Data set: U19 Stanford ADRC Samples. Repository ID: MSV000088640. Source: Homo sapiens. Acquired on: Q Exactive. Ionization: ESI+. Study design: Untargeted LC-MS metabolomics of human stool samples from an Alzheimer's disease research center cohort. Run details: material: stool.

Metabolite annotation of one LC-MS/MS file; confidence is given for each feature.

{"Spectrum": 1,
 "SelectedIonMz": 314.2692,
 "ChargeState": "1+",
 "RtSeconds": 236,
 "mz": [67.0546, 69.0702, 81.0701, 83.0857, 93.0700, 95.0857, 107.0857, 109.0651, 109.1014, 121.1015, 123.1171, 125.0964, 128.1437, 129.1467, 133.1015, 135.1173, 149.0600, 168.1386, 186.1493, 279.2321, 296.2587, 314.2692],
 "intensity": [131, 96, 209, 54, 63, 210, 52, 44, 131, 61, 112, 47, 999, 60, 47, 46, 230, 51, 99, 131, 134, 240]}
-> C18H36NO3+; most likely C18H35NO3 as [M+H]+. No structure assigned. Confidence 0.75.
Peak formulas, by exact mass: 314.2692: precursor; 296.2587: C18H34NO2+ loss of H2O; 279.2321: C18H31O2+ loss of H2O + NH3; 186.1493: C10H20NO2+ loss of C8H16O; 168.1386: C10H18NO+ loss of C8H18O2; 135.1173: C10H15+ loss of C8H21NO3; 133.1015: C10H13+ loss of C8H23NO3; 128.1437: C8H18N+ loss of C10H18O3; 125.0964: C8H13O+ loss of C10H23NO2; 123.1171: C9H15+ loss of C9H21NO3; 121.1015: C9H13+ loss of C9H23NO3; 109.1014: C8H13+; 109.0651: C7H9O+; 107.0857: C8H11+; 95.0857: C7H11+; 93.0700: C7H9+; 83.0857: C6H11+; 81.0701: C6H9+; 69.0702: C5H9+; 67.0546: C5H7+

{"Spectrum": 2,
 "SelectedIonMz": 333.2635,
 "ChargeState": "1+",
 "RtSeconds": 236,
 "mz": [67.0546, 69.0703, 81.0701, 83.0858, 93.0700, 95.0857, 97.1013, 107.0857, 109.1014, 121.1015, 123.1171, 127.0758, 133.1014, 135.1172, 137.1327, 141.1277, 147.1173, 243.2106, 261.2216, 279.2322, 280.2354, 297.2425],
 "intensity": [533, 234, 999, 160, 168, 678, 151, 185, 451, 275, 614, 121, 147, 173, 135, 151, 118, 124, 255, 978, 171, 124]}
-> C18H37O5+; most likely C18H36O5 as [M+H]+. No structure assigned. Class: Fatty Acyls. Confidence 0.98.
Candidates for C18H36O5 [M+H]+, with the chance of each: 5% CCCCCC(O)C(O)CC(O)CCCCCCCCC(=O)O (in silico); 4% 9,10,13-trihydroxystearic acid, CCCCCC(O)CCC(O)C(O)CCCCCCCC(=O)O; 3% 9,12,13-trihydroxyoctadecanoic acid, CCCCCC(O)C(O)CCC(O)CCCCCCCC(=O)O (in silico); 88% other
Peak formulas, by exact mass: 297.2425: C18H33O3+ loss of 2 H2O; 279.2322: C18H31O2+ loss of 3 H2O; 261.2216: C18H29O+ loss of H8O4; 243.2106: C18H27+ loss of H10O5; 147.1173: C11H15+ loss of C7H22O5; 141.1277: C9H17O+ loss of C9H20O4; 137.1327: C10H17+ loss of C8H20O5; 135.1172: C10H15+ loss of C8H22O5; 133.1014: C10H13+; 127.0758: C7H11O2+; 123.1171: C9H15+; 121.1015: C9H13+; 109.1014: C8H13+; 107.0857: C8H11+; 97.1013: C7H13+; 95.0857: C7H11+; 93.0700: C7H9+; 83.0858: C6H11+; 81.0701: C6H9+; 69.0703: C5H9+; 67.0546: C5H7+

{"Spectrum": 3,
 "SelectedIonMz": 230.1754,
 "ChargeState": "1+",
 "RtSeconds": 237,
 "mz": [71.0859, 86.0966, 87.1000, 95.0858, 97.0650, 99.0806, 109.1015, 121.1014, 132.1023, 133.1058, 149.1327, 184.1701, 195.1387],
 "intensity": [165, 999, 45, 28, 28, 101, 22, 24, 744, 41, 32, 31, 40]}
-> C12H24NO3+; most likely C12H23NO3 as [M+H]+. No structure assigned. Class: Carboxylic acids and derivatives. Confidence 0.96.
Peak formulas, by exact mass: 195.1387: C12H19O2+ loss of H2O + NH3; 132.1023: C6H14NO2+ loss of C6H10O; 99.0806: C6H11O+ loss of C6H13NO2; 86.0966: C5H12N+ loss of C7H12O3; 71.0859: C5H11+ loss of C7H13NO3

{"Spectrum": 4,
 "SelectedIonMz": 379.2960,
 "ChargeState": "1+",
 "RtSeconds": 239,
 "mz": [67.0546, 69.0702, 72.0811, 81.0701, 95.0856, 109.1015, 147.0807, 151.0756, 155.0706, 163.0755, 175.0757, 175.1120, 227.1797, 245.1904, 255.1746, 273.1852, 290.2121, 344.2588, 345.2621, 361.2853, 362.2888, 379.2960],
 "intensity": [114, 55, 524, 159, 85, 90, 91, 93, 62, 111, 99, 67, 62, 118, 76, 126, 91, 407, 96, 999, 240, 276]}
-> C22H39N2O3+; most likely C22H38N2O3 as [M+H]+. No structure assigned. Confidence 0.89.
Peak formulas, by exact mass: 379.2960: precursor; 361.2853: C22H37N2O2+ loss of H2O; 344.2588: C22H34NO2+ loss of H2O + NH3; 290.2121: C18H28NO2+ loss of C4H11NO; 245.1904: C17H25O+ loss of C5H14N2O2; 175.1120: C12H15O+; 175.0757: C11H11O2+; 163.0755: C10H11O2+; 155.0706: C8H11O3+; 151.0756: C9H11O2+; 147.0807: C10H11O+; 109.1015: C8H13+; 95.0856: C7H11+; 81.0701: C6H9+; 72.0811: C4H10N+; 69.0702: C5H9+; 67.0546: C5H7+

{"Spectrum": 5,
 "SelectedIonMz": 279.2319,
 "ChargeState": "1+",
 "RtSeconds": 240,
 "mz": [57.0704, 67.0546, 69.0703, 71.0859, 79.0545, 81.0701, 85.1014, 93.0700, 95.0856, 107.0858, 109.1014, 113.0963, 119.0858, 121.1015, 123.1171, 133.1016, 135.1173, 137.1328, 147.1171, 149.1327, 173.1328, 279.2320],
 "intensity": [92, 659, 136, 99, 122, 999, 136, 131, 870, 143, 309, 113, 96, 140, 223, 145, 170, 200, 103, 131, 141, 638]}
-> The ion is C18H31O2+. Class: Fatty Acyls. Confidence 1.00. May be an in-source fragment of 2.
Peak formulas, by exact mass: 279.2320: precursor; 149.1327: C11H17+ loss of C7H14O2; 147.1171: C11H15+ loss of C7H16O2; 137.1328: C10H17+ loss of C8H14O2; 135.1173: C10H15+ loss of C8H16O2; 133.1016: C10H13+ loss of C8H18O2; 123.1171: C9H15+ loss of C9H16O2; 121.1015: C9H13+ loss of C9H18O2; 119.0858: C9H11+ loss of C9H20O2; 113.0963: C7H13O+ loss of C11H18O; 109.1014: C8H13+ loss of C10H18O2; 107.0858: C8H11+ loss of C10H20O2; 95.0856: C7H11+ loss of C11H20O2; 93.0700: C7H9+ loss of C11H22O2; 85.1014: C6H13+ loss of C12H18O2; 81.0701: C6H9+ loss of C12H22O2; 79.0545: C6H7+; 71.0859: C5H11+; 69.0703: C5H9+; 67.0546: C5H7+; 57.0704: C4H9+

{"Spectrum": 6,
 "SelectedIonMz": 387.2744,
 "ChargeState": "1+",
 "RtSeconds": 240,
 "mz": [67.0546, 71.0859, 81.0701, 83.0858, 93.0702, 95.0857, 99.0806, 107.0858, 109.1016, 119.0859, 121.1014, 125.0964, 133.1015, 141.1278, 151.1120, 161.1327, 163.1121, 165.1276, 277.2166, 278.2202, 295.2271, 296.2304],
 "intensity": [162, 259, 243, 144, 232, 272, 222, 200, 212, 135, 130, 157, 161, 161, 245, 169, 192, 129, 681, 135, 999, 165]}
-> C21H39O6+; most likely C21H38O6 as [M+H]+. No structure assigned. Confidence 0.93.
Peak formulas, by exact mass: 295.2271: C18H31O3+ loss of C3H8O3; 277.2166: C18H29O2+ loss of C3H10O4; 165.1276: C11H17O+; 163.1121: C11H15O+; 161.1327: C12H17+; 151.1120: C10H15O+; 141.1278: C9H17O+; 133.1015: C10H13+; 125.0964: C8H13O+; 121.1014: C9H13+; 119.0859: C9H11+; 109.1016: C8H13+; 107.0858: C8H11+; 99.0806: C6H11O+; 95.0857: C7H11+; 93.0702: C7H9+; 83.0858: C6H11+; 81.0701: C6H9+; 71.0859: C5H11+; 67.0546: C5H7+

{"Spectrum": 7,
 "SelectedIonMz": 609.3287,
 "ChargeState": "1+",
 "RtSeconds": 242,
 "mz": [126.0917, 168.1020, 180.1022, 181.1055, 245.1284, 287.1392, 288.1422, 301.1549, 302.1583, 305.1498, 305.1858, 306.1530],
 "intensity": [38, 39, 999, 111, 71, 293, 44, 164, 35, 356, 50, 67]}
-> The ion is C33H45N4O7+. Confidence 0.97.
Peak formulas, by exact mass: 305.1858: C17H25N2O3+; 305.1498: C16H21N2O4+; 301.1549: C17H21N2O3+; 287.1392: C16H19N2O3+; 245.1284: C14H17N2O2+; 180.1022: C10H14NO2+

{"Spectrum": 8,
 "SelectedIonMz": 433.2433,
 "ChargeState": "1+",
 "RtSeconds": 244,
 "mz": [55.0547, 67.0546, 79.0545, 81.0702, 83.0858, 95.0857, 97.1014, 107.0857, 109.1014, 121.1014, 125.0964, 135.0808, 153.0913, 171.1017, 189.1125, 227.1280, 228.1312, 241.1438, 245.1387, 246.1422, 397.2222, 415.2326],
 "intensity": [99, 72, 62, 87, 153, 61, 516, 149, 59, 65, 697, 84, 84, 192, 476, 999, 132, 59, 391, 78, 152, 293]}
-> Best ion formula, uncertain: C21H37O9+.
Peak formulas, by exact mass: 415.2326: C21H35O8+ loss of H2O; 397.2222: C21H33O7+ loss of 2 H2O; 245.1387: C12H21O5+ loss of C9H16O4; 241.1438: C13H21O4+ loss of C8H16O5; 227.1280: C12H19O4+; 189.1125: C9H17O4+; 171.1017: C9H15O3+; 153.0913: C9H13O2+; 135.0808: C9H11O+; 125.0964: C8H13O+; 121.1014: C9H13+; 109.1014: C8H13+; 107.0857: C8H11+; 97.1014: C7H13+; 95.0857: C7H11+; 83.0858: C6H11+; 81.0702: C6H9+; 79.0545: C6H7+; 67.0546: C5H7+; 55.0547: C4H7+

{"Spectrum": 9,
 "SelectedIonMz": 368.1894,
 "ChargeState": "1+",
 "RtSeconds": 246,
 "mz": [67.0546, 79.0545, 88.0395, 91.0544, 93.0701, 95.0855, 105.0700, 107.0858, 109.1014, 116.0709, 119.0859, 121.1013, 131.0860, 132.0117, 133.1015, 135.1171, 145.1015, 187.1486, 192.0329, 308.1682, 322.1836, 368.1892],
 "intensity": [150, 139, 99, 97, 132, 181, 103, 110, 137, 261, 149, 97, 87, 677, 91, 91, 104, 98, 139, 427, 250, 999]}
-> C19H30NO4S+; most likely C19H29NO4S as [M+H]+. No structure assigned. Confidence 0.89.
Peak formulas, by exact mass: 368.1892: precursor; 322.1836: C18H28NO2S+ loss of CH2O2; 308.1682: C17H26NO2S+ loss of C2H4O2; 192.0329: C6H10NO4S+ loss of C13H20; 187.1486: C14H19+ loss of C5H11NO4S; 145.1015: C11H13+; 135.1171: C10H15+; 133.1015: C10H13+; 132.0117: C4H6NO2S+; 131.0860: C10H11+; 121.1013: C9H13+; 119.0859: C9H11+; 116.0709: C5H10NO2+; 109.1014: C8H13+; 107.0858: C8H11+; 105.0700: C8H9+; 95.0855: C7H11+; 93.0701: C7H9+; 91.0544: C7H7+; 88.0395: C3H6NO2+; 79.0545: C6H7+; 67.0546: C5H7+

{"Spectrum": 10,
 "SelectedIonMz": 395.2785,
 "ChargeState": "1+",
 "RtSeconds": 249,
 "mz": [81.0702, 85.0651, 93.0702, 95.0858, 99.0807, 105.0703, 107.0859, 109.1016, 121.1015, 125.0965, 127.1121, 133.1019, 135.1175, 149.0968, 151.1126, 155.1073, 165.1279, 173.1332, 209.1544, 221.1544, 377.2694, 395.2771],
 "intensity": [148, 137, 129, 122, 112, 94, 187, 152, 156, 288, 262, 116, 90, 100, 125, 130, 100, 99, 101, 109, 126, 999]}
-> No annotation.

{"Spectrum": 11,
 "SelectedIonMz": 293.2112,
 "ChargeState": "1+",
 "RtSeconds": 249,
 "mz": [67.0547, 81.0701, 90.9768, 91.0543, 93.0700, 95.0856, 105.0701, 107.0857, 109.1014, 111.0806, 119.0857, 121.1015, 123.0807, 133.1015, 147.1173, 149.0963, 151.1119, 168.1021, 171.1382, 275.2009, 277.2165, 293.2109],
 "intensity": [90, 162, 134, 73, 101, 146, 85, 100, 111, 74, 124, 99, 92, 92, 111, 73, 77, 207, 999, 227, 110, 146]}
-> The ion is C18H29O3+. Confidence 0.99.
Peak formulas, by exact mass: 293.2109: precursor; 275.2009: C18H27O2+ loss of H2O; 171.1382: C10H19O2+ loss of C8H10O; 151.1119: C10H15O+ loss of C8H14O2; 149.0963: C10H13O+ loss of C8H16O2; 147.1173: C11H15+ loss of C7H14O3; 133.1015: C10H13+ loss of C8H16O3; 123.0807: C8H11O+ loss of C10H18O2; 121.1015: C9H13+ loss of C9H16O3; 119.0857: C9H11+ loss of C9H18O3; 111.0806: C7H11O+ loss of C11H18O2; 109.1014: C8H13+ loss of C10H16O3; 107.0857: C8H11+ loss of C10H18O3; 105.0701: C8H9+ loss of C10H20O3; 95.0856: C7H11+ loss of C11H18O3; 93.0700: C7H9+; 91.0543: C7H7+; 81.0701: C6H9+; 67.0547: C5H7+

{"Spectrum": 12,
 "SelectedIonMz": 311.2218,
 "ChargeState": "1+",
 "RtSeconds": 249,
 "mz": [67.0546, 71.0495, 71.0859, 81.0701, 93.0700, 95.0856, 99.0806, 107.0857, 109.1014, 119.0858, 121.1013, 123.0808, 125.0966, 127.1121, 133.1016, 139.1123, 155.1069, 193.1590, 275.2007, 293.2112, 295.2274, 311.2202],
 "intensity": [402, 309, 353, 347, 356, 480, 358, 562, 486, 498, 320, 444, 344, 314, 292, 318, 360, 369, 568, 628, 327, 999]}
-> Unassigned.

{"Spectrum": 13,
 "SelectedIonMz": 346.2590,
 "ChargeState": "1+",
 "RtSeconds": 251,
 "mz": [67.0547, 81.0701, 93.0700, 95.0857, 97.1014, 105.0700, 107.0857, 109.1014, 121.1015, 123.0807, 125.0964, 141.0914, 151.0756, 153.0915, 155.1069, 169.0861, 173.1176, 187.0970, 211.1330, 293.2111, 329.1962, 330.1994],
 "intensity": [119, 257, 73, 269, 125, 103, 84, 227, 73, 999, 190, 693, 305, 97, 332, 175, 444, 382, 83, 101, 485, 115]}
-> C18H36NO5+; most likely C18H32O5 as [M+NH4]+. No structure assigned. Confidence 0.95.
Peak formulas, by exact mass: 293.2111: C18H29O3+ loss of 2 H2O + NH3; 187.0970: C9H15O4+ loss of C9H21NO; 173.1176: C9H17O3+ loss of C9H19NO2; 169.0861: C9H13O3+ loss of C9H23NO2; 155.1069: C9H15O2+ loss of C9H21NO3; 153.0915: C9H13O2+ loss of C9H23NO3; 151.0756: C9H11O2+ loss of C9H25NO3; 141.0914: C8H13O2+; 125.0964: C8H13O+; 123.0807: C8H11O+; 121.1015: C9H13+; 109.1014: C8H13+; 107.0857: C8H11+; 105.0700: C8H9+; 97.1014: C7H13+; 95.0857: C7H11+; 93.0700: C7H9+; 81.0701: C6H9+; 67.0547: C5H7+

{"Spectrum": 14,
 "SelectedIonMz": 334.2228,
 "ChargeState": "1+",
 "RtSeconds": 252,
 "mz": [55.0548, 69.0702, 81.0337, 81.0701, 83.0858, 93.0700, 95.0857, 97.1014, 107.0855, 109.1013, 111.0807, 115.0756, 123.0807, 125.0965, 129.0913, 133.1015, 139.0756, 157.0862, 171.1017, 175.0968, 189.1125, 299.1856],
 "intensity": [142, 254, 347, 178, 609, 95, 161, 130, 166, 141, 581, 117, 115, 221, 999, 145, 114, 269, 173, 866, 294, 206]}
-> C16H32NO6+; most likely C16H28O6 as [M+NH4]+. No structure assigned. Confidence 0.95.
Peak formulas, by exact mass: 299.1856: C16H27O5+ loss of H2O + NH3; 189.1125: C9H17O4+ loss of C7H15NO2; 175.0968: C8H15O4+ loss of C8H17NO2; 171.1017: C9H15O3+ loss of C7H17NO3; 157.0862: C8H13O3+ loss of C8H19NO3; 139.0756: C8H11O2+ loss of C8H21NO4; 133.1015: C10H13+; 129.0913: C7H13O2+; 125.0965: C8H13O+; 123.0807: C8H11O+; 115.0756: C6H11O2+; 111.0807: C7H11O+; 109.1013: C8H13+; 107.0855: C8H11+; 97.1014: C7H13+; 95.0857: C7H11+; 93.0700: C7H9+; 83.0858: C6H11+; 81.0701: C6H9+; 81.0337: C5H5O+; 69.0702: C5H9+; 55.0548: C4H7+

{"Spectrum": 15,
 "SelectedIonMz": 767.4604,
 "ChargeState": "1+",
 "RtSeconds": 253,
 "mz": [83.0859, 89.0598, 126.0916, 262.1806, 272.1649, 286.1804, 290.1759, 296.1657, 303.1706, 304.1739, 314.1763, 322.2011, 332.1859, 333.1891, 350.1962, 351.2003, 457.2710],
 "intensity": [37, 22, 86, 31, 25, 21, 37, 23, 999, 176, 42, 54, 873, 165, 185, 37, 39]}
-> Not annotated.

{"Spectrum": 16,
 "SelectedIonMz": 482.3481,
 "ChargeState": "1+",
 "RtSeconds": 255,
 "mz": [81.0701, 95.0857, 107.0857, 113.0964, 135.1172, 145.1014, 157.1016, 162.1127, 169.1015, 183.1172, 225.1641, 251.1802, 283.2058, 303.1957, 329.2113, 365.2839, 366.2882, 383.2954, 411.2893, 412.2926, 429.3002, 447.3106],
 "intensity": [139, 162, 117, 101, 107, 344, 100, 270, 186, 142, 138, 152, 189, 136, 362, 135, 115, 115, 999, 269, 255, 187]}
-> The ion is C27H48NO6+. Class: Steroids and steroid derivatives. Confidence 0.99.
Peak formulas, by exact mass: 447.3106: C27H43O5+ loss of H2O + NH3; 429.3002: C27H41O4+ loss of 2 H2O + NH3; 411.2893: C27H39O3+ loss of H9NO3; 383.2954: C26H39O2+ loss of CH9NO4; 365.2839: C26H37O+ loss of CH11NO5; 251.1802: C19H23+; 225.1641: C17H21+; 183.1172: C14H15+; 169.1015: C13H13+; 162.1127: C7H16NO3+; 157.1016: C12H13+; 145.1014: C11H13+; 135.1172: C10H15+; 113.0964: C7H13O+; 107.0857: C8H11+; 95.0857: C7H11+; 81.0701: C6H9+

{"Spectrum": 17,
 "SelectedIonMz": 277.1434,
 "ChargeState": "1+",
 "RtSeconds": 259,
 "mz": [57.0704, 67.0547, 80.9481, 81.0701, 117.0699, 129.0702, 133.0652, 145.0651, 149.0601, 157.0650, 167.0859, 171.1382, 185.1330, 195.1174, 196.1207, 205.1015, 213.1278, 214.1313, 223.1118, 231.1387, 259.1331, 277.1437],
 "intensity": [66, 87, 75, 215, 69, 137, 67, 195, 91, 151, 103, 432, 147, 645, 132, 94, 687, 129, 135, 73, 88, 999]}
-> The ion is C16H21O4+. Confidence 0.90.
Peak formulas, by exact mass: 277.1437: precursor; 259.1331: C16H19O3+ loss of H2O; 231.1387: C15H19O2+ loss of CH2O2; 223.1118: C16H15O+ loss of 3 H2O; 213.1278: C15H17O+ loss of CH2O2 + H2O; 205.1015: C16H13+ loss of H8O4; 195.1174: C15H15+ loss of CH6O4; 185.1330: C14H17+ loss of C2H4O4; 167.0859: C13H11+ loss of C3H10O4; 157.0650: C11H9O+ loss of C5H12O3; 149.0601: C9H9O2+ loss of C7H12O2; 145.0651: C10H9O+ loss of C6H12O3; 133.0652: C9H9O+ loss of C7H12O3; 129.0702: C10H9+ loss of C6H12O4; 117.0699: C9H9+ loss of C7H12O4; 81.0701: C6H9+ loss of C10H12O4; 67.0547: C5H7+; 57.0704: C4H9+

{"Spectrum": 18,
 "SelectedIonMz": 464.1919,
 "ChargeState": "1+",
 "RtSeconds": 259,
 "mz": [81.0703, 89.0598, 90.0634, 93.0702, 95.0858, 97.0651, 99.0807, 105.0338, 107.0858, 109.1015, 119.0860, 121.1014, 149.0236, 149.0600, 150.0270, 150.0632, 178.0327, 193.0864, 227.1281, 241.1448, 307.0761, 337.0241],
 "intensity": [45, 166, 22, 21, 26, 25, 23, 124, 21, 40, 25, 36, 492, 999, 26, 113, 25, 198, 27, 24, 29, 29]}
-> C23H30NO9+; most likely C23H26O9 as [M+NH4]+. No structure assigned. Class: Benzene and substituted derivatives. Confidence 0.96.
Candidates for C23H26O9 [M+NH4]+, with the chance of each: 23% O=C(OCCOCCOC(=O)c1ccccc1C(=O)OCCOCCO)c1ccccc1 (in silico); 77% other
Peak formulas, by exact mass: 193.0864: C11H13O3+; 149.0600: C9H9O2+; 149.0236: C8H5O3+; 105.0338: C7H5O+; 89.0598: C4H9O2+; 81.0703: C6H9+

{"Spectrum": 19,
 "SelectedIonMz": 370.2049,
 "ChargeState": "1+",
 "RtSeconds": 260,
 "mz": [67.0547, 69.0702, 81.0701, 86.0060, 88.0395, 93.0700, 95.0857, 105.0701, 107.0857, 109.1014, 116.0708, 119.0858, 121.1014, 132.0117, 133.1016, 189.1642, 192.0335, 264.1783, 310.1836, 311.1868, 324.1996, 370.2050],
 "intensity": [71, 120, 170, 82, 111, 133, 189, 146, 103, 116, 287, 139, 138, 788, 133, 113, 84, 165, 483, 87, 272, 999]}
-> C19H32NO4S+; most likely C19H31NO4S as [M+H]+. No structure assigned. Class: Carboxylic acids and derivatives. Confidence 0.87.
Peak formulas, by exact mass: 370.2050: precursor; 324.1996: C18H30NO2S+ loss of CH2O2; 310.1836: C17H28NO2S+ loss of C2H4O2; 264.1783: C16H26NS+ loss of C3H6O4; 192.0335: C6H10NO4S+ loss of C13H22; 189.1642: C14H21+ loss of C5H11NO4S; 133.1016: C10H13+; 132.0117: C4H6NO2S+; 121.1014: C9H13+; 119.0858: C9H11+; 116.0708: C5H10NO2+; 109.1014: C8H13+; 107.0857: C8H11+; 105.0701: C8H9+; 95.0857: C7H11+; 93.0700: C7H9+; 88.0395: C3H6NO2+; 86.0060: C3H4NS+; 81.0701: C6H9+; 69.0702: C5H9+; 67.0547: C5H7+

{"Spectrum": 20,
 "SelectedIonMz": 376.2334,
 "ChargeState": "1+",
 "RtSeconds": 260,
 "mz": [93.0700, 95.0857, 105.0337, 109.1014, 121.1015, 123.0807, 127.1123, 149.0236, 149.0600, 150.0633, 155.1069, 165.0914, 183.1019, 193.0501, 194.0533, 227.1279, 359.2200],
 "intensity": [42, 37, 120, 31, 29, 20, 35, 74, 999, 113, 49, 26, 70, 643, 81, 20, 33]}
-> Unknown.

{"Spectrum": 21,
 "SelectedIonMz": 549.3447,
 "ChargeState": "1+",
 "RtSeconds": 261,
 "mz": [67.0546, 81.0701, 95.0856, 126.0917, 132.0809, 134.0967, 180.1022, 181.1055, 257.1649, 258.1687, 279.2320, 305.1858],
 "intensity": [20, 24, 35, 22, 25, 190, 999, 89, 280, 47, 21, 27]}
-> Unknown.

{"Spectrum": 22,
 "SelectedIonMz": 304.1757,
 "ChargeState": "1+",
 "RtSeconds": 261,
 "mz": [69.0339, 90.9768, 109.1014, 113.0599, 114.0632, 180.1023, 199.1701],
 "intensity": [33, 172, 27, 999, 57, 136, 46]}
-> C14H26NO6+; most likely C14H22O6 as [M+NH4]+. No structure assigned. Class: Carboxylic acids and derivatives. Confidence 0.96.
Candidates for C14H22O6 [M+NH4]+, with the chance of each: 51% C=C(C)C(=O)OCCOCCOCCOC(=O)C(=C)C; 3% C=C(C)C(=O)OC(C)OC(C)OC(C)OC(=O)C(=C)C; 46% other
Peak formulas, by exact mass: 199.1701: C12H23O2+ loss of C2H3NO4; 113.0599: C6H9O2+ loss of C8H17NO4

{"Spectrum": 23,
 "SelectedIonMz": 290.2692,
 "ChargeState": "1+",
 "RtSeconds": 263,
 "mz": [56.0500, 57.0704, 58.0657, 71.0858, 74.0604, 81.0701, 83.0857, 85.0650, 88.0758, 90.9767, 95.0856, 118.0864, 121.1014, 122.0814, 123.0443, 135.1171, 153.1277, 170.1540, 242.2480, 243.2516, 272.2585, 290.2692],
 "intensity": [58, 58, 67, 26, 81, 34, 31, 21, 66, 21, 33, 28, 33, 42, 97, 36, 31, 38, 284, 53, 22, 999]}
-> The ion is C16H36NO3+. Confidence 0.96.
Candidates for C16H36NO3 [M]+, with the chance of each: 30% dodecyl-hydroxy-bis(2-hydroxyethyl)azanium, CCCCCCCCCCCC[N+](O)(CCO)CCO; 5% CCCCCCCCCCCC[N+](CO)(CO)CCO (in silico); 65% other
Peak formulas, by exact mass: 290.2692: precursor; 272.2585: C16H34NO2+ loss of H2O; 242.2480: C15H32NO+ loss of CH4O2; 153.1277: C10H17O+ loss of C6H19NO2; 135.1171: C10H15+ loss of C6H21NO3; 122.0814: C4H12NO3+ loss of C12H24; 121.1014: C9H13+ loss of C7H23NO3; 118.0864: C5H12NO2+ loss of C11H24O; 95.0856: C7H11+ loss of C9H25NO3; 88.0758: C4H10NO+; 85.0650: C5H9O+; 83.0857: C6H11+; 81.0701: C6H9+; 74.0604: C3H8NO+; 71.0858: C5H11+; 58.0657: C3H8N+; 57.0704: C4H9+; 56.0500: C3H6N+

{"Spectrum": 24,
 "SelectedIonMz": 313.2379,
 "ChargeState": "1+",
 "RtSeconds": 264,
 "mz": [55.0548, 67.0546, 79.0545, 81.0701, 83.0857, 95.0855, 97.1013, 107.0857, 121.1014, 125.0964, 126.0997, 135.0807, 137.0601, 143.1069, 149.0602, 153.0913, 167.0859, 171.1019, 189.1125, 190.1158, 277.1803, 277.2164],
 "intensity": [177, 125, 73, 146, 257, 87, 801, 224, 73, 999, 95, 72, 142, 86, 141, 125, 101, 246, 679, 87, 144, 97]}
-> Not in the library, but it fragments like Dibutyl nonanedioate (CCCCOC(=O)CCCCCCCC(=O)OCCCC) offset by +12.0000 = +C. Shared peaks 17, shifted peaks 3. Ion C18H33O4+, neutral C18H32O4. The link is tentative.
Peak formulas, by exact mass: 171.1019: C9H15O3+ loss of C9H18O; 153.0913: C9H13O2+ loss of C9H20O2; 143.1069: C8H15O2+ loss of C10H18O2; 135.0807: C9H11O+ loss of C9H22O3; 125.0964: C8H13O+ loss of C10H20O3; 121.1014: C9H13+ loss of C9H20O4; 107.0857: C8H11+; 97.1013: C7H13+; 95.0855: C7H11+; 83.0857: C6H11+; 81.0701: C6H9+; 79.0545: C6H7+; 67.0546: C5H7+; 55.0548: C4H7+

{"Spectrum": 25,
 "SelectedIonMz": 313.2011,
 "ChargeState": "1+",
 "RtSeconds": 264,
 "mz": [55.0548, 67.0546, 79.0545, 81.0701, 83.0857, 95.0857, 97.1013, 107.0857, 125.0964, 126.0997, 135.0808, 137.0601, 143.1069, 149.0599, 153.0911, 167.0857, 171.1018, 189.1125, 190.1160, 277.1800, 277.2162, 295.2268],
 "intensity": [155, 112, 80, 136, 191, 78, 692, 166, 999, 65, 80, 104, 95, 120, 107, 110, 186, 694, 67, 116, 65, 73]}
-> Best ion formula, uncertain: C17H29O5+. Confidence 0.88.
Peak formulas, by exact mass: 277.1800: C17H25O3+ loss of 2 H2O; 189.1125: C9H17O4+ loss of C8H12O; 171.1018: C9H15O3+ loss of C8H14O2; 167.0857: C13H11+ loss of C4H18O5; 153.0911: C9H13O2+ loss of C8H16O3; 149.0599: C9H9O2+ loss of C8H20O3; 143.1069: C8H15O2+ loss of C9H14O3; 137.0601: C8H9O2+ loss of C9H20O3; 135.0808: C9H11O+ loss of C8H18O4; 125.0964: C8H13O+ loss of C9H16O4; 107.0857: C8H11+; 97.1013: C7H13+; 95.0857: C7H11+; 83.0857: C6H11+; 81.0701: C6H9+; 79.0545: C6H7+; 67.0546: C5H7+; 55.0548: C4H7+
